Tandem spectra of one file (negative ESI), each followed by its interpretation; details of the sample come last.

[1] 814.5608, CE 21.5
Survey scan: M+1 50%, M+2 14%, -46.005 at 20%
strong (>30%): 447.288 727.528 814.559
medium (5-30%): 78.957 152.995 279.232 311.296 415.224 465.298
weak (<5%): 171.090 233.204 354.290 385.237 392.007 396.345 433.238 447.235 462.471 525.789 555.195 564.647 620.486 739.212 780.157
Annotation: The ion is C44H81NO10P-. Likely class: Glycerophospholipids. RT = 16.4 min.
Assigned peaks: 279.232 C18H31O2- | 311.296 C20H39O2- | 415.224 C21H36O6P- | 447.288 C23H44O6P- | 465.298 C23H46O7P- | 727.528 C41H76O8P- loss of C3H5NO2 | 814.559 C44H81NO10P- (precursor)

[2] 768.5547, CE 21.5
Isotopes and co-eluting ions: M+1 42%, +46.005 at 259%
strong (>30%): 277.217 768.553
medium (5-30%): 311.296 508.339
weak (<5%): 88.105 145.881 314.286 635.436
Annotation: Likely formula C43H80NO8P ([M-H]-, ion C43H79NO8P-). Likely class: Glycerophospholipids. RT = 16.4 min.
Assigned peaks: 277.217 C18H29O2- | 311.296 C20H39O2- | 508.339 C25H51NO7P- | 768.553 C43H79NO8P- (precursor)

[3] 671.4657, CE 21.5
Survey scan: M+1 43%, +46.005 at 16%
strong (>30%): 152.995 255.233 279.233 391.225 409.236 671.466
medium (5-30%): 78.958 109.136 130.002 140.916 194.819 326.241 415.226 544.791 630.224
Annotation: Lipid: PA 16:0_18:2 (C37H69O8P, [M-H]-). RT = 16.5 min.
Assigned peaks: 152.995 C3H6O5P- | 255.233 C16H31O2- | 279.233 C18H31O2- | 391.225 C19H36O6P- | 409.236 C19H38O7P- | 415.226 C21H36O6P- | 671.466 C37H68O8P- (precursor)

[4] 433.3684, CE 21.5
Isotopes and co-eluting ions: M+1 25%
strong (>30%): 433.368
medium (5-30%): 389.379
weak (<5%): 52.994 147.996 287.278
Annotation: The ion is C28H49O3-. RT = 16.6 min.
Assigned peaks: 389.379 C27H49O- loss of CO2 | 433.368 C28H49O3- (precursor)

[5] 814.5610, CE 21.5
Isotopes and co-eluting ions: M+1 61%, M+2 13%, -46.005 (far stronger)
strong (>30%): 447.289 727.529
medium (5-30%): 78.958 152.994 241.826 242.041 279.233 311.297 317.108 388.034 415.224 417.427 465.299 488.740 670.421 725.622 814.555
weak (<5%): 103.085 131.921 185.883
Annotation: The ion is C44H81NO10P-. Likely class: Glycerophospholipids. RT = 16.6 min.
Assigned peaks: 279.233 C18H31O2- | 415.224 C21H36O6P- | 465.299 C23H46O7P- | 727.529 C41H76O8P- loss of C3H5NO2 | 814.555 C44H81NO10P- (precursor)

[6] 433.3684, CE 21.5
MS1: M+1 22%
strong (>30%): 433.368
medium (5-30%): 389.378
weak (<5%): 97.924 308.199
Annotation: The ion is C28H49O3-. RT = 16.7 min.
Assigned peaks: 389.378 C27H49O- loss of CO2 | 433.368 C28H49O3- (precursor)

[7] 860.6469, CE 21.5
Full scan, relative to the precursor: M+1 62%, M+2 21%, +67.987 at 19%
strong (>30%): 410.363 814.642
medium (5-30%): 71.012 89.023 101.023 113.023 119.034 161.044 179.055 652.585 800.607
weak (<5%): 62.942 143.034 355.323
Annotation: The ion is C47H90NO12-. Likely class: Sphingolipids. RT = 16.8 min.
Assigned peaks: 143.034 C6H7O4- | 410.363 C25H48NO3- | 814.642 C46H88NO10- loss of CH2O2

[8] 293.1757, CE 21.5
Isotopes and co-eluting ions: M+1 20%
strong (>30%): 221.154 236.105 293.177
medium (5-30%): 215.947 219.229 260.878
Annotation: The ion is C17H25O4-. RT = 16.9 min.
Assigned peaks: 221.154 C14H21O2- loss of C3H4O2 | 236.105 C13H16O4-• | 293.177 C17H25O4- (precursor)

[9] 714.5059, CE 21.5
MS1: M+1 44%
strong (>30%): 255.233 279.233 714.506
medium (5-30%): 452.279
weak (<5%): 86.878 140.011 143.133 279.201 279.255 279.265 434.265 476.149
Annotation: PE 16:0_18:2, C39H74NO8P, [M-H]-; phosphatidylethanolamine by its class-specific fragments. Chain lengths come from the fragments; sn-positions and double-bond positions are open. RT = 17.0 min.
Assigned peaks: 255.233 C16H31O2- | 279.233 C18H31O2- | 452.279 C21H43NO7P- | 714.506 C39H73NO8P- (precursor)

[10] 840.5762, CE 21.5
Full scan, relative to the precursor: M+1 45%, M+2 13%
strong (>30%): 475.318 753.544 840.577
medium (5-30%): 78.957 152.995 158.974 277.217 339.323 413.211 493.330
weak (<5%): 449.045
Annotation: Likely formula C46H84NO10P ([M-H]-, ion C46H83NO10P-). Likely class: Glycerophospholipids. RT = 17.0 min.
Assigned peaks: 152.995 C3H6O5P- | 277.217 C18H29O2- | 413.211 C28H29O3- | 475.318 C25H48O6P- | 493.330 C25H50O7P- | 753.544 C43H78O8P- loss of C3H5NO2 | 840.577 C46H83NO10P- (precursor)

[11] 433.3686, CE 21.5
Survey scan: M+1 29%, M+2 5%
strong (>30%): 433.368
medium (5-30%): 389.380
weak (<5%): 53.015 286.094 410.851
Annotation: The ion is C28H49O3-. RT = 17.1 min.
Assigned peaks: 389.380 C27H49O- loss of CO2 | 433.368 C28H49O3- (precursor)

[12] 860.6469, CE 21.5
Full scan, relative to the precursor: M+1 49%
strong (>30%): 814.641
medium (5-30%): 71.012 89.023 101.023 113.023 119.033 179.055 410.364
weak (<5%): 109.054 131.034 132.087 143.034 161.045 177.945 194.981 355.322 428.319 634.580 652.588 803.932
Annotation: The ion is C47H90NO12-. Likely class: Sphingolipids. RT = 17.1 min.
Assigned peaks: 179.055 C6H11O6- | 410.364 C25H48NO3- | 814.641 C46H88NO10- loss of CH2O2

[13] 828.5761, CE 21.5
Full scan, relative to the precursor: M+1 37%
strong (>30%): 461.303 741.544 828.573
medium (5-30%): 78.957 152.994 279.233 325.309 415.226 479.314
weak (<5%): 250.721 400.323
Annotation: Likely formula C45H84NO10P ([M-H]-, ion C45H83NO10P-). Likely class: Glycerophospholipids. RT = 17.2 min.
Assigned peaks: 279.233 C18H31O2- | 400.323 C26H42NO2- | 415.226 C21H36O6P- | 461.303 C24H46O6P- | 479.314 C24H48O7P- | 741.544 C42H78O8P- loss of C3H5NO2 | 828.573 C45H83NO10P- (precursor)

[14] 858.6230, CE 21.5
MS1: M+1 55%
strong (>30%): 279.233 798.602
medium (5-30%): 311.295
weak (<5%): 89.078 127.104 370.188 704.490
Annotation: PC 18:2_20:0, C46H88NO8P, [M+HCOO]-; phosphatidylcholine by its class-specific fragments. RT = 17.3 min.
Assigned peaks: 279.233 C18H31O2- | 311.295 C20H39O2- | 798.602 C45H85NO8P- loss of C2H4O2

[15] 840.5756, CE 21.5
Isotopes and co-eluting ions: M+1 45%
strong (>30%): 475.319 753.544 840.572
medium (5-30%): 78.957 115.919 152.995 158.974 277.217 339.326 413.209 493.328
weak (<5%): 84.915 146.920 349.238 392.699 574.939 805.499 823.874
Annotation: Likely formula C46H84NO10P ([M-H]-, ion C46H83NO10P-). Likely class: Glycerophospholipids. RT = 17.3 min.
Assigned peaks: 152.995 C3H6O5P- | 277.217 C18H29O2- | 339.326 C22H43O2- | 413.209 C21H34O6P- | 475.319 C25H48O6P- | 493.328 C25H50O7P- | 753.544 C43H78O8P- loss of C3H5NO2 | 840.572 C46H83NO10P- (precursor)

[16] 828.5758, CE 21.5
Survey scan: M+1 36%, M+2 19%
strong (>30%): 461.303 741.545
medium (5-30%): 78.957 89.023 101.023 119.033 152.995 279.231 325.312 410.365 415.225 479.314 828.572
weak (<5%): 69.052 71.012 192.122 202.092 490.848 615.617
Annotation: Likely formula C45H84NO10P ([M-H]-, ion C45H83NO10P-). Likely class: Glycerophospholipids. RT = 17.6 min.
Assigned peaks: 152.995 C3H6O5P- | 325.312 C21H41O2- | 410.365 C25H48NO3- | 415.225 C21H36O6P- | 461.303 C24H46O6P- | 479.314 C24H48O7P- | 741.545 C42H78O8P- loss of C3H5NO2 | 828.572 C45H83NO10P- (precursor)

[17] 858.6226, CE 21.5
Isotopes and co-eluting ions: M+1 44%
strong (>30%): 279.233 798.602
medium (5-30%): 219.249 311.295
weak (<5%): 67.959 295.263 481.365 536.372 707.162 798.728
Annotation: Level 3: PC 18:2_20:0 | C46H88NO8P | [M+HCOO]-. Chain lengths come from the fragments; sn-positions and double-bond positions are open. RT = 17.6 min.
Assigned peaks: 279.233 C18H31O2- | 311.295 C20H39O2- | 798.602 C45H85NO8P- loss of C2H4O2

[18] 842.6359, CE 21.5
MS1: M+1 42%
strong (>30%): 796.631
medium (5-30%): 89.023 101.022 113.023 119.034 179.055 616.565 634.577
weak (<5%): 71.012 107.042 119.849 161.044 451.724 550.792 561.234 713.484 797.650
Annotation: The ion is C47H88NO11-. Likely class: Sphingolipids. RT = 17.7 min.
Assigned peaks: 616.565 C40H74NO3- | 634.577 C40H76NO4- | 796.631 C46H86NO9- loss of CH2O2

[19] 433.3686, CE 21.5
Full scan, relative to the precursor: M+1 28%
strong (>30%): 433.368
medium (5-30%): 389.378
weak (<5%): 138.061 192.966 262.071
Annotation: The ion is C28H49O3-. RT = 17.8 min.
Assigned peaks: 389.378 C27H49O- loss of CO2 | 433.368 C28H49O3- (precursor)

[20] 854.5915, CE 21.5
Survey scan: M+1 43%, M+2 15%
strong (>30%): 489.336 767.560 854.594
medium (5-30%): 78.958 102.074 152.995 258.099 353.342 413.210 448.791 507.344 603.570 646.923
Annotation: Likely formula C47H86NO10P ([M-H]-, ion C47H85NO10P-). Likely class: Glycerophospholipids. RT = 18.2 min.
Assigned peaks: 152.995 C3H6O5P- | 353.342 C23H45O2- | 413.210 C21H34O6P- | 489.336 C26H50O6P- | 507.344 C26H52O7P- | 767.560 C44H80O8P- loss of C3H5NO2 | 854.594 C47H85NO10P- (precursor)

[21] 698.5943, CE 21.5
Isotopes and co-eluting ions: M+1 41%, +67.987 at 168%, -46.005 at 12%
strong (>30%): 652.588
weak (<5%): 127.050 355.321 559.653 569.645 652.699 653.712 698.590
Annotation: The ion is C41H80NO7-. Likely class: Sphingolipids. RT = 18.2 min.
Assigned peaks: 652.588 C40H78NO5- loss of CH2O2 | 698.590 C41H80NO7- (precursor)

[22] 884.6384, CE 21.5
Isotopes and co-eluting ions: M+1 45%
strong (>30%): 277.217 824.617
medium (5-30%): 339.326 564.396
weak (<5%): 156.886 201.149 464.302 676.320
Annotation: Lipid: PC 18:3_22:0 (C48H90NO8P, [M+HCOO]-). RT = 18.2 min.
Assigned peaks: 277.217 C18H29O2- | 339.326 C22H43O2- | 824.617 C47H87NO8P- loss of C2H4O2

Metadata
Sample origin: Solanum lycopersicum
Instrument: Thermo Q Exactive Plus Orbitrap
Treatment: hypoxia (48 h waterlogging)
Strain: Moneymaker
Material: roots
Method: C30 reversed phase, negative mode
Extract: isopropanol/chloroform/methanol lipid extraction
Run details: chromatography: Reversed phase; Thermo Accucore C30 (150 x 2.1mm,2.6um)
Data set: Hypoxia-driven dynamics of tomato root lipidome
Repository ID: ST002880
